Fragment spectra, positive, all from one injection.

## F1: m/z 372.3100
(283.2629, 100.00) = C18H35O2+; (57.0707, 16.52) = C4H9+; (71.0863, 10.75) = C5H11+; (81.0702, 8.62) = C6H9+; (184.0728, 7.85); (67.0547, 7.57) = C5H7+; (93.0701, 6.63) = C7H9+; (69.0703, 6.62) = C5H9+; (95.0857, 6.38) = C7H11+; (91.0544, 5.89) = C7H7+; (55.0548, 5.46) = C4H7+; (86.0967, 5.41) = C5H12N+; (79.0547, 4.93) = C6H7+; (105.0700, 3.42)
Best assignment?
The ion is C21H42NO4+. Retention time: 403 s.

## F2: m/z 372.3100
(283.2636, 100.00) = C18H35O2+; (95.0857, 63.62) = C7H11+; (69.0707, 62.99) = C5H9+; (57.0707, 49.56) = C4H9+; (83.0860, 47.29) = C6H11+; (81.0705, 45.04) = C6H9+; (55.0550, 38.72) = C4H7+; (97.1016, 36.06) = C7H13+; (67.0550, 35.21) = C5H7+; (356.2119, 19.51); (109.1011, 18.68) = C8H13+; (71.0863, 17.72) = C5H11+; (184.0729, 14.53); (91.0548, 12.25) = C7H7+
What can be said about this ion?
The ion is C21H42NO4+. Retention time: 429 s.

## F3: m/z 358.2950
(81.0705, 100.00) = C6H9+; (95.0860, 93.07) = C7H11+; (93.0703, 63.06) = C7H9+; (107.0860, 52.83) = C8H11+; (135.1172, 51.58) = C10H15+; (67.0550, 46.87) = C5H7+; (121.1014, 45.96) = C9H13+; (109.1016, 43.03) = C8H13+; (79.0549, 37.79) = C6H7+; (342.1970, 35.67); (55.0549, 34.72) = C4H7+; (137.0462, 20.09); (69.0705, 19.90) = C5H9+; (131.0855, 19.84) = C10H11+
Best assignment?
The ion is C20H40NO4+. Retention time: 363 s.

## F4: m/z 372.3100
(95.0860, 100.00) = C7H11+; (57.0707, 97.05) = C4H9+; (283.2635, 92.52) = C18H35O2+; (83.0859, 91.38) = C6H11+; (69.0706, 86.74) = C5H9+; (81.0704, 80.24) = C6H9+; (97.1016, 62.66) = C7H13+; (55.0550, 53.11) = C4H7+; (71.0861, 52.32) = C5H11+; (67.0549, 49.34) = C5H7+; (93.0700, 38.24) = C7H9+; (111.1169, 25.27) = C8H15+; (131.9742, 24.54); (109.1012, 18.52) = C8H13+
Annotation?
The ion is C21H42NO4+. Retention time: 428 s.

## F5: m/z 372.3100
(283.2631, 100.00) = C18H35O2+; (57.0707, 14.43) = C4H9+; (71.0862, 7.27) = C5H11+; (81.0706, 6.03) = C6H9+; (95.0859, 5.71) = C7H11+; (67.0549, 4.51) = C5H7+; (55.0550, 4.49) = C4H7+; (85.1016, 4.47) = C6H13+; (69.0706, 3.96); (91.0546, 3.32); (73.0290, 3.29); (79.0548, 3.24); (83.0860, 3.11)
Best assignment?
The ion is C21H42NO4+. Retention time: 401 s.

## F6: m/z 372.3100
(283.2630, 100.00) = C18H35O2+; (57.0707, 16.39) = C4H9+; (71.0862, 8.07) = C5H11+; (95.0859, 6.74) = C7H11+; (67.0549, 6.59) = C5H7+; (81.0704, 4.20) = C6H9+; (132.9959, 3.89); (55.0549, 3.68); (271.1005, 3.33); (91.0546, 3.15); (69.0706, 3.11); (109.1015, 3.04); (144.9957, 3.01)
What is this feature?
The ion is C21H42NO4+. Retention time: 400 s.

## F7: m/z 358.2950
(81.0704, 100.00) = C6H9+; (93.0703, 66.99) = C7H9+; (67.0549, 61.87) = C5H7+; (79.0548, 58.06) = C6H7+; (121.1013, 54.98) = C9H13+; (69.0705, 53.66) = C5H9+; (109.0651, 52.64) = C7H9O+; (95.0860, 48.71) = C7H11+; (123.0807, 47.02) = C8H11O+; (107.0858, 40.06) = C8H11+; (91.0547, 36.87) = C7H7+; (99.0809, 36.28) = C6H11O+; (105.0703, 35.89) = C8H9+; (131.0858, 35.72) = C10H11+
Identity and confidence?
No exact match. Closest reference: 14-hydroxy-14-(hydroxymethyl)-5,9-dimethyltetracyclo[11.2.1.0,.0,]hexadecane-5-carboxylic acid, CC1(C(=O)O)CCCC2(C)C3CCC4CC3(CCC12)CC4(O)CO ([M+NH4]+ 354.2639), shifted by +4.0313 (+H4). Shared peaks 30, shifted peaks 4. Formula C20H36O4, [M+NH4]+. Treat the relationship as a lead only. Retention time: 375 s.

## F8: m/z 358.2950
(81.0704, 100.00) = C6H9+; (79.0548, 53.37) = C6H7+; (67.0549, 47.97) = C5H7+; (93.0704, 43.55) = C7H9+; (95.0860, 37.33) = C7H11+; (121.1013, 35.40) = C9H13+; (109.0651, 35.11) = C7H9O+; (123.0805, 34.59) = C8H11O+; (69.0705, 34.57) = C5H9+; (91.0547, 32.30) = C7H7+; (105.0702, 29.64) = C8H9+; (99.0808, 29.05) = C6H11O+; (95.0496, 28.98) = C6H7O+; (81.0341, 28.00)
What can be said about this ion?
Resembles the [M+NH4]+ spectrum of 14-hydroxy-14-(hydroxymethyl)-5,9-dimethyltetracyclo[11.2.1.0,.0,]hexadecane-5-carboxylic acid (CC1(C(=O)O)CCCC2(C)C3CCC4CC3(CCC12)CC4(O)CO, m/z 354.2639); the precursor differs by +H4. (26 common, 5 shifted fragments) So [M+NH4]+ of C20H36O4. The link is tentative. Retention time: 380 s.

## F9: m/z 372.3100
(283.2631, 100.00) = C18H35O2+; (57.0706, 14.26) = C4H9+; (81.0703, 13.68) = C6H9+; (67.0550, 12.52) = C5H7+; (184.0738, 11.16); (93.0707, 9.74) = C7H9+; (91.0546, 9.50) = C7H7+; (71.0862, 8.21) = C5H11+; (95.0859, 4.97) = C7H11+; (83.0860, 4.78) = C6H11+; (79.0549, 4.62) = C6H7+; (131.0854, 4.56) = C10H11+; (119.0860, 4.46) = C9H11+; (86.0970, 4.39) = C5H12N+
Annotation?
The ion is C21H42NO4+. Retention time: 404 s.

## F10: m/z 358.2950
(81.0704, 100.00) = C6H9+; (93.0704, 57.03) = C7H9+; (79.0548, 54.44) = C6H7+; (67.0549, 53.61) = C5H7+; (95.0860, 47.39) = C7H11+; (121.1014, 46.04) = C9H13+; (107.0858, 40.43) = C8H11+; (123.0805, 36.77) = C8H11O+; (109.0651, 36.30) = C7H9O+; (69.0705, 35.40) = C5H9+; (91.0547, 32.42) = C7H7+; (55.0550, 32.15) = C4H7+; (105.0702, 31.59) = C8H9+; (81.0341, 29.44)
Identity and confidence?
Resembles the [M+NH4]+ spectrum of 14-hydroxy-14-(hydroxymethyl)-5,9-dimethyltetracyclo[11.2.1.0,.0,]hexadecane-5-carboxylic acid (CC1(C(=O)O)CCCC2(C)C3CCC4CC3(CCC12)CC4(O)CO, m/z 354.2639); the precursor differs by +H4. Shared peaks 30, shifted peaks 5. Likely C20H36O4, observed as [M+NH4]+. Reads as four more hydrogens. The scaffold is a hypothesis. Retention time: 377 s.

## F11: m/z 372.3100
(283.2629, 100.00) = C18H35O2+; (57.0706, 47.98) = C4H9+; (356.2118, 47.32); (95.0859, 29.95) = C7H11+; (86.0968, 28.28) = C5H12N+; (69.0706, 25.96) = C5H9+; (71.0861, 22.05) = C5H11+; (83.0861, 21.76) = C6H11+; (184.0730, 21.43); (55.0550, 21.20) = C4H7+; (81.0704, 19.44) = C6H9+; (104.1074, 19.42) = C5H14NO+; (67.0548, 17.94) = C5H7+; (91.0545, 14.86) = C7H7+
Which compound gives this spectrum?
The ion is C21H42NO4+. Retention time: 432 s.

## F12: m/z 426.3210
(85.0290, 100.00) = C4H5O2+; (184.0733, 82.76); (86.0968, 54.44) = C5H12N+; (124.9999, 38.35); (104.1074, 34.45) = C5H14NO+; (59.0499, 23.39) = C3H7O+; (60.0817, 21.67) = C3H10N+; (57.0706, 13.65) = C4H9+; (89.0604, 12.12); (81.0703, 8.55) = C6H9+; (79.0549, 8.14) = C6H7+; (55.0551, 7.76) = C4H7+; (95.0861, 7.27) = C7H11+; (391.9917, 7.25)
What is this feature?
[M+H]+ of CAR 17:2;O, C24H43NO5 (rule-based lipid annotation). Retention time: 405 s.

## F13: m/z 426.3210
(85.0289, 100.00) = C4H5O2+; (184.0736, 32.40); (86.0968, 17.14) = C5H12N+; (104.1074, 16.64) = C5H14NO+; (60.0816, 13.56) = C3H10N+; (124.9998, 9.85); (57.0707, 4.87) = C4H9+; (69.0706, 4.69) = C5H9+; (71.0736, 4.28); (59.0501, 4.02) = C3H7O+; (95.0862, 3.88); (89.0601, 3.66); (67.0551, 3.65); (81.0704, 3.52)
Identity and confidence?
[M+H]+ of CAR 17:2;O, C24H43NO5 (rule-based lipid annotation). The places of the oxygens and of any double bond are not determined. Retention time: 404 s.

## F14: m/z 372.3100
(283.2641, 100.00) = C18H35O2+; (88.0761, 46.69) = C4H10NO+; (116.0707, 43.15) = C5H10NO2+; (67.0548, 35.01) = C5H7+; (184.0734, 34.38); (81.0704, 33.31) = C6H9+; (95.0860, 29.34) = C7H11+; (93.0703, 28.43) = C7H9+; (356.2106, 28.43); (57.0706, 27.64) = C4H9+; (255.2514, 26.14); (69.0706, 16.56) = C5H9+; (71.0862, 15.94) = C5H11+; (55.0551, 15.37) = C4H7+
What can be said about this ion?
The ion is best explained as C21H42NO4+. Retention time: 415 s.

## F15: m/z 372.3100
(283.2630, 100.00) = C18H35O2+; (81.0704, 36.96) = C6H9+; (95.0858, 31.88) = C7H11+; (57.0706, 28.54) = C4H9+; (93.0702, 28.00) = C7H9+; (67.0549, 26.64) = C5H7+; (184.0725, 14.99); (55.0548, 13.29) = C4H7+; (79.0547, 12.89) = C6H7+; (91.0546, 12.43) = C7H7+; (356.2120, 12.16); (88.0762, 10.59) = C4H10NO+; (107.0855, 10.57) = C8H11+; (83.0861, 10.18) = C6H11+
Identity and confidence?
The ion is C21H42NO4+. Retention time: 413 s.

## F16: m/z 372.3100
(283.2636, 100.00) = C18H35O2+; (57.0707, 65.19) = C4H9+; (95.0861, 58.96) = C7H11+; (69.0706, 49.08) = C5H9+; (86.0971, 21.77) = C5H12N+; (67.0552, 20.89) = C5H7+; (81.0704, 20.01) = C6H9+; (356.2119, 19.35); (71.0863, 19.01) = C5H11+; (83.0859, 19.01) = C6H11+; (184.0733, 17.36); (104.1074, 15.88) = C5H14NO+; (125.0002, 14.87); (55.0551, 14.55) = C4H7+
Best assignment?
The ion is C21H42NO4+. Retention time: 431 s.

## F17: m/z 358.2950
(81.0704, 100.00) = C6H9+; (93.0703, 58.50) = C7H9+; (67.0549, 55.32) = C5H7+; (79.0548, 51.37) = C6H7+; (95.0859, 42.63) = C7H11+; (121.1014, 42.43) = C9H13+; (69.0705, 39.45) = C5H9+; (107.0858, 36.11) = C8H11+; (109.0651, 34.69) = C7H9O+; (99.0808, 34.30) = C6H11O+; (81.0341, 32.35); (91.0547, 31.64) = C7H7+; (123.0807, 31.08) = C8H11O+; (71.0498, 29.81) = C4H7O+
What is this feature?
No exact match. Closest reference: 14-hydroxy-14-(hydroxymethyl)-5,9-dimethyltetracyclo[11.2.1.0,.0,]hexadecane-5-carboxylic acid, CC1(C(=O)O)CCCC2(C)C3CCC4CC3(CCC12)CC4(O)CO ([M+NH4]+ 354.2639), shifted by +4.0313 (+H4). 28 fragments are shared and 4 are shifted. That gives C20H36O4 ([M+NH4]+). The formula is firmer than the structure. Retention time: 379 s.

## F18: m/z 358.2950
(81.0704, 100.00) = C6H9+; (95.0860, 76.09) = C7H11+; (93.0703, 56.11) = C7H9+; (107.0857, 51.63) = C8H11+; (67.0549, 48.10) = C5H7+; (121.1013, 43.99) = C9H13+; (123.0805, 43.24) = C8H11O+; (105.0704, 42.32) = C8H9+; (109.1017, 41.95) = C8H13+; (184.0736, 38.42); (79.0547, 38.18) = C6H7+; (55.0551, 37.60) = C4H7+; (135.1168, 32.91) = C10H15+; (119.0857, 29.19) = C9H11+
Annotation?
Level 3: related to the [M+NH4]+ ion of 14-hydroxy-14-(hydroxymethyl)-5,9-dimethyltetracyclo[11.2.1.0,.0,]hexadecane-5-carboxylic acid, CC1(C(=O)O)CCCC2(C)C3CCC4CC3(CCC12)CC4(O)CO, with +H4 (+4.0313 Da). (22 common, 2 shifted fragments) Likely C20H36O4, observed as [M+NH4]+. The scaffold is a hypothesis. Retention time: 384 s.

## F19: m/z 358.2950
(123.0807, 100.00) = C8H11O+; (81.0705, 83.01) = C6H9+; (93.0704, 59.06) = C7H9+; (95.0860, 58.36) = C7H11+; (67.0549, 48.30) = C5H7+; (79.0548, 45.30) = C6H7+; (291.1953, 40.90); (107.0860, 38.78) = C8H11+; (121.1014, 36.85) = C9H13+; (95.0497, 34.86) = C6H7O+; (105.0703, 34.78) = C8H9+; (55.0550, 31.77) = C4H7+; (119.0856, 31.45) = C9H11+; (91.0545, 31.29) = C7H7+
What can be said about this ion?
The ion is C20H40NO4+. Retention time: 381 s.

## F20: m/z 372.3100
(283.2639, 100.00) = C18H35O2+; (81.0703, 96.48) = C6H9+; (95.0860, 80.66) = C7H11+; (69.0706, 73.39) = C5H9+; (67.0550, 72.61) = C5H7+; (57.0707, 69.19) = C4H9+; (71.0861, 62.11) = C5H11+; (55.0550, 61.43) = C4H7+; (83.0859, 60.69) = C6H11+; (97.1016, 59.18) = C7H13+; (131.9745, 48.44); (109.1014, 38.65) = C8H13+; (331.1442, 37.74); (354.3360, 23.66)
Best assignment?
The ion is C21H42NO4+. Retention time: 427 s.

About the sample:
Organism: Papio
Mass spectrometer: Q Exactive
Preparation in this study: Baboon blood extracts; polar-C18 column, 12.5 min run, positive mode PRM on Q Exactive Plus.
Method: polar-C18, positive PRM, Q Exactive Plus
Material: blood
Title: Massive UTEP BB Pos PRM 04192019
